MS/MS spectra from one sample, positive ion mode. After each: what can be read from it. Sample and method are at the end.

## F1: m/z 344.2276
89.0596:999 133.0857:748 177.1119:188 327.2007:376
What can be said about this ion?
Fragments: 327.2007 C14H31O8+, 133.0857 C6H13O3+, 89.0596 C4H9O2+. [M+NH4]+ of C14H30O8: heptaethylene glycol, OCCOCCOCCOCCOCCOCCOCCO. Likely class: Organooxygen compounds. Estimated probability 0.96. Eluted at 105 s.
Possible structures for C14H30O8 [M+NH4]+ (probability): heptaethylene glycol, OCCOCCOCCOCCOCCOCCOCCO 0.96; not listed 0.04

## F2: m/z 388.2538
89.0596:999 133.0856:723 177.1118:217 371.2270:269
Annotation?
Fragments: 371.2270 C16H35O9+, 177.1118 C8H17O4+, 133.0856 C6H13O3+, 89.0596 C4H9O2+. [M+NH4]+ of C16H34O9: Octaethylene glycol, OCCOCCOCCOCCOCCOCCOCCOCCO. Likely class: Organooxygen compounds. Estimated probability 0.91. Eluted at 114 s.
Possible structures for C16H34O9 [M+NH4]+ (probability): Octaethylene glycol, OCCOCCOCCOCCOCCOCCOCCOCCO 0.91; not listed 0.09

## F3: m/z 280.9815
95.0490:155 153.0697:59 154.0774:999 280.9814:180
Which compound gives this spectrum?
Not annotated. Eluted at 112 s.

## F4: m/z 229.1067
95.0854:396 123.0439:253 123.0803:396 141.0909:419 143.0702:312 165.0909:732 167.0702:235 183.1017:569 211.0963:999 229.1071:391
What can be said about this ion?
Fragment formulas: 211.0963 C11H15O4+, 183.1017 C10H15O3+, 165.0909 C10H13O2+, 141.0909 C8H13O2+, 123.0803 C8H11O+, 95.0854 C7H11+. C11H17O5+; most likely C11H16O5 as [M+H]+. No structure assigned. Estimated probability 0.90. Eluted at 105 s.

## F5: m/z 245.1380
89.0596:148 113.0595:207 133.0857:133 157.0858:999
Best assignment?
Fragments: 157.0858 C8H13O3+, 133.0857 C6H13O3+, 113.0595 C6H9O2+, 89.0596 C4H9O2+. Tentative composition C12H21O5+. Estimated probability 0.64. Eluted at 124 s.

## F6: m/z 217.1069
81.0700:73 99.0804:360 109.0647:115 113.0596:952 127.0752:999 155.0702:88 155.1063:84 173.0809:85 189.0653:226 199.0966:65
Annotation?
The ion is C10H17O5+. Estimated probability 0.99. Eluted at 126 s.

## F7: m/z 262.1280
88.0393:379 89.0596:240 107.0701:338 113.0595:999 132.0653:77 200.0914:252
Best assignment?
Assigned ions: 113.0595 C6H9O2+, 88.0393 C3H6NO2+. C11H20NO6+; most likely C11H19NO6 as [M+H]+. No structure assigned. Likely class: Carboxylic acids and derivatives. Estimated probability 0.94. Eluted at 134 s.
Possible structures for C11H19NO6 [M+H]+ (probability): C=C(C)C(=O)OCCNC(=O)OCCOCCO (in silico) 0.16; not listed 0.84

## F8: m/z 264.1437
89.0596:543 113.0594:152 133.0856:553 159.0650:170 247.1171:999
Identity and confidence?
Peaks explained: 247.1171 C11H19O6+, 133.0856 C6H13O3+. The ion is C11H22NO6+. Estimated probability 0.97. Eluted at 126 s.

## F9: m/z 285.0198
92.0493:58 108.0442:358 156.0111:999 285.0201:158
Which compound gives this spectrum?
Fragments: 156.0111 C6H6NO2S+, 108.0442 C6H6NO+, 92.0493 C6H6N+. [M+H]+ of Sulfachloropyridazine (C10H9ClN4O2S); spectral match. Nc1ccc(S(=O)(=O)Nc2ccc(Cl)nn2)cc1. Class: Benzene and substituted derivatives. Eluted at 135 s.

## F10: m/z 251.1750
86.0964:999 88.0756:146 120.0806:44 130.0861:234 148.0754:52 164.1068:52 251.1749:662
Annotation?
Fragment formulas: 164.1068 C10H14NO+, 148.0754 C9H10NO+, 130.0861 C6H12NO2+, 120.0806 C8H10N+, 88.0756 C4H10NO+, 86.0964 C5H12N+. Level 2: Lidocaine-N-Oxide | C14H22N2O2 | [M+H]+ | [O-][N+](CC)(CC)CC(=O)Nc1c(C)cccc1C. Compound class: Organic acids and derivatives / Carboxylic acids and derivatives. Eluted at 133 s.

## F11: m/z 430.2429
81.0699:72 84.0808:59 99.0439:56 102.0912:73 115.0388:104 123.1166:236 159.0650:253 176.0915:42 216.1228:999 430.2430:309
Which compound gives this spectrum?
Peaks explained: 216.1228 C10H18NO4+, 159.0650 C7H11O4+, 123.1166 C9H15+. The ion is C21H36NO8+. Likely class: Carboxylic acids and derivatives. Estimated probability 0.99. Eluted at 145 s.

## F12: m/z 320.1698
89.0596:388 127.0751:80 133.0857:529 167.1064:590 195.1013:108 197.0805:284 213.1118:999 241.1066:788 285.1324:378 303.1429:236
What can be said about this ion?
C14H26NO7+; most likely C14H22O7 as [M+NH4]+. No structure assigned. Estimated probability 0.97. Eluted at 138 s.

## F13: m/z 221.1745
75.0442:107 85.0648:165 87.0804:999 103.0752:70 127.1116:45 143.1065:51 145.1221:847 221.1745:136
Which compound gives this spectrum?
C11H25O4+; most likely C11H24O4 as [M+H]+. No structure assigned. Likely class: Organooxygen compounds. Estimated probability 0.95. Eluted at 162 s.

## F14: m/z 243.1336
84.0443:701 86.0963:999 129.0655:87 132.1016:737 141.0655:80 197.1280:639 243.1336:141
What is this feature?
C11H19N2O4+; most likely C11H18N2O4 as [M+H]+. No structure assigned. Likely class: Carboxylic acids and derivatives. Estimated probability 0.83. Eluted at 109 s.
Possible structures for C11H18N2O4 [M+H]+ (probability): 3-(5-butan-2-yl-3,6-dioxopiperazin-2-yl)propanoic acid, CCC(C)C1NC(=O)C(CCC(=O)O)NC1=O 0.07; PyroglutamylIsoleucine, CCC(C)C(NC(=O)C1CCC(=O)N1)C(=O)O 0.06; Pyroglutamylleucine, CC(C)CC(NC(=O)C1CCC(=O)N1)C(=O)O 0.05; not listed 0.82

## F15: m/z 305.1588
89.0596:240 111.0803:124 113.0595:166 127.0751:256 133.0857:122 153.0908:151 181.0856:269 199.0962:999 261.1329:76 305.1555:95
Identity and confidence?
C14H25O7+; most likely C14H24O7 as [M+H]+. No structure assigned. Estimated probability 0.72. Eluted at 133 s.

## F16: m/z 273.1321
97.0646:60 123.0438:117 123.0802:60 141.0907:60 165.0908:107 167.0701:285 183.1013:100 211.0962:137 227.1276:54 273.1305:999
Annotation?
Unknown. Eluted at 114 s.

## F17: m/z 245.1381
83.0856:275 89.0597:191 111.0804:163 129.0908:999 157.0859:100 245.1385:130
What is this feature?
Tentative composition C12H21O5+. Estimated probability 0.68. Eluted at 148 s.

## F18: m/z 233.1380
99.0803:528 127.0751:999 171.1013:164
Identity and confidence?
Main product ions: 171.1013 C9H15O3+, 127.0751 C7H11O2+, 99.0803 C6H11O+. C11H21O5+; most likely C11H20O5 as [M+H]+. No structure assigned. Estimated probability 0.99. Eluted at 129 s.
Possible structures for C11H20O5 [M+H]+ (probability): 2-(2-hydroxyethoxy)ethyl 6-oxoheptanoate, CC(=O)CCCCC(=O)OCCOCCO 0.45; not listed 0.55

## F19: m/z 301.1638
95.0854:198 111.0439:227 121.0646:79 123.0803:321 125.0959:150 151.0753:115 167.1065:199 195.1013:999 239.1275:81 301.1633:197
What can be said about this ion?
Peaks explained: 195.1013 C11H15O3+, 123.0803 C8H11O+, 111.0439 C6H7O2+. Tentative composition C15H25O6+. Estimated probability 0.84. Eluted at 145 s.

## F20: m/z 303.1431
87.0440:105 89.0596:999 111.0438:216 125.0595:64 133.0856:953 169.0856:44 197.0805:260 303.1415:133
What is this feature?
Fragments: 197.0805 C10H13O4+, 133.0856 C6H13O3+, 89.0596 C4H9O2+. Tentative composition C14H23O7+. Estimated probability 0.53. Eluted at 116 s.

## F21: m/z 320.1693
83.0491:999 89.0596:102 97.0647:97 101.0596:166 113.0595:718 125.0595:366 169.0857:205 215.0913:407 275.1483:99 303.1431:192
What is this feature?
C14H26NO7+; most likely C14H22O7 as [M+NH4]+. No structure assigned. Estimated probability 0.94. Eluted at 162 s.

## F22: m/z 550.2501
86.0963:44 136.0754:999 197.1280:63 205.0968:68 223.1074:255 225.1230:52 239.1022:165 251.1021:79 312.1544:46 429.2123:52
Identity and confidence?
Assigned ions: 251.1021 C12H15N2O4+, 239.1022 C11H15N2O4+, 223.1074 C11H15N2O3+, 136.0754 C8H10NO+. C25H36N5O9+; most likely C25H35N5O9 as [M+H]+. No structure assigned. Likely class: Polypeptides. Estimated probability 0.99. Eluted at 127 s.
Possible structures for C25H35N5O9 [M+H]+ (probability): CC(C)CC(NC(=O)C1CCC(=O)N1)C(=O)NC(CO)C(=O)NC(Cc1ccc(O)cc1)C(=O)NCC(=O)O (in silico) 0.12; CCC(C)C(NC(=O)C1CCC(=O)N1)C(=O)NC(CO)C(=O)NC(Cc1ccc(O)cc1)C(=O)NCC(=O)O (in silico) 0.04; not listed 0.84

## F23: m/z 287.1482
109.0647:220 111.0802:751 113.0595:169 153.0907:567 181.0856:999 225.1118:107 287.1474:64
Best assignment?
The ion is C14H23O6+. Estimated probability 0.93. Eluted at 131 s.

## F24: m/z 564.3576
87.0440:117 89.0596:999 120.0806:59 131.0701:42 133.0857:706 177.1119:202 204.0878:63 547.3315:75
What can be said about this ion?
Formula C24H50O13, ion [M+NH4]+. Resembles dodecaethylene glycol (C(COCCOCCOCCOCCOCCOCCOCCOCCOCCOCCO)OCCO) but not peak for peak; possibly an isomer. Class: Organic oxygen compounds > Organooxygen compounds. Eluted at 137 s.

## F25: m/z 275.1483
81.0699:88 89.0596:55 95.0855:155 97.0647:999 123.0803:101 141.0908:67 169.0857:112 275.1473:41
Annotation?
The ion is C13H23O6+. Estimated probability 0.99. Eluted at 103 s.

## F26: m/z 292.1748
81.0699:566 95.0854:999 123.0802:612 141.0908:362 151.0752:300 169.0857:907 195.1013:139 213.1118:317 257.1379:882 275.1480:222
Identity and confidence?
Tentative composition C13H26NO6+. Estimated probability 0.83. Eluted at 104 s.

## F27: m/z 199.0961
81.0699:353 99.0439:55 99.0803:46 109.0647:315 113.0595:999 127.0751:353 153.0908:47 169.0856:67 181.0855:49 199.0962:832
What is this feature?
Assigned ions: 127.0751 C7H11O2+, 113.0595 C6H9O2+, 81.0699 C6H9+. The ion is C10H15O4+. Estimated probability 1.00. Eluted at 154 s.

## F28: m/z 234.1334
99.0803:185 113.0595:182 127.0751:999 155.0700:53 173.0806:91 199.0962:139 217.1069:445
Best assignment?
C10H20NO5+; most likely C10H16O5 as [M+NH4]+. No structure assigned. Estimated probability 0.96. Eluted at 124 s.

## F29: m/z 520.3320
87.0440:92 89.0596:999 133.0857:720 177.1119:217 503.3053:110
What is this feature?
Fragment formulas: 177.1119 C8H17O4+, 133.0857 C6H13O3+, 89.0596 C4H9O2+. [M+NH4]+, C22H46O12, OCCOCCOCCOCCOCCOCCOCCOCCOCCOCCOCCO, undecaethylene glycol [level 2]. Belongs to Organic oxygen compounds / Organooxygen compounds. Eluted at 133 s.

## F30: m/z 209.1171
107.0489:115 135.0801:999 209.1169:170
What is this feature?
Main product ions: 135.0801 C9H11O+, 107.0489 C7H7O+. The ion is C12H17O3+. Estimated probability 0.99. Eluted at 114 s.

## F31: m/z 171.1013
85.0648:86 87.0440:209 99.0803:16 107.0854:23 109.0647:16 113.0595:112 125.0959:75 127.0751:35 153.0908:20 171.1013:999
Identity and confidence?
The ion is C9H15O3+. Estimated probability 0.99. Eluted at 111 s.

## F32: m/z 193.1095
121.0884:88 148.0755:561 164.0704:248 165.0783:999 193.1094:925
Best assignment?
Unassigned. Eluted at 107 s.

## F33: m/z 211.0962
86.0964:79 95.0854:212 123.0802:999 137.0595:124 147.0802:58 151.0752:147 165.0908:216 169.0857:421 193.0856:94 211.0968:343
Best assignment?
The ion is C11H15O4+. Estimated probability 0.99. Eluted at 119 s.

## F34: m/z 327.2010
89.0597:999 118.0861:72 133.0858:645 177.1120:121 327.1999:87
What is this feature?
Main product ions: 177.1120 C8H17O4+, 133.0858 C6H13O3+, 89.0597 C4H9O2+. The ion is C14H31O8+. Likely class: Organooxygen compounds. Estimated probability 1.00. Eluted at 105 s.

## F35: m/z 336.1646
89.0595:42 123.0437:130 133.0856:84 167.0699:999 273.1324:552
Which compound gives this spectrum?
Fragment formulas: 273.1324 C13H21O6+, 167.0699 C9H11O3+, 123.0437 C7H7O2+. C14H26NO8+; most likely C14H22O8 as [M+NH4]+. No structure assigned. Estimated probability 0.87. Eluted at 130 s.

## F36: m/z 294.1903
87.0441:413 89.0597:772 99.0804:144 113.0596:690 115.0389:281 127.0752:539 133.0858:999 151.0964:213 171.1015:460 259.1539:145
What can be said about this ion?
C13H28NO6+; most likely C13H24O6 as [M+NH4]+. No structure assigned. Estimated probability 1.00. Eluted at 148 s.

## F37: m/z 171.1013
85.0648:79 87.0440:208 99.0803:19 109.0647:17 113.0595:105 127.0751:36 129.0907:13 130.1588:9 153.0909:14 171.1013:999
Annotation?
The ion is C9H15O3+. Estimated probability 0.99. Eluted at 141 s.

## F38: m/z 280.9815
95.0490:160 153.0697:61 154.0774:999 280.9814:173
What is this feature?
Not annotated. Eluted at 106 s.

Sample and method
Sample origin: Homo sapiens
Acquired on: Q Exactive
Study design: Extracts of about 1000 human tooth powders were profiled by LC-MS/MS. Most teeth were sorted by colour scale, and some were stained with coffee, tea, wine or tobacco extract and compared with stain controls.
Preparation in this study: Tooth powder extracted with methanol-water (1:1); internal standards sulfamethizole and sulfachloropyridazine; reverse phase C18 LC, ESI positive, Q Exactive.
Extract: methanol-water (1:1)
Material: tooth powder
Method: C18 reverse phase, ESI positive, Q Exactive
Clinical group: no disease reported
Study: phase2 1000 teeth
Accession: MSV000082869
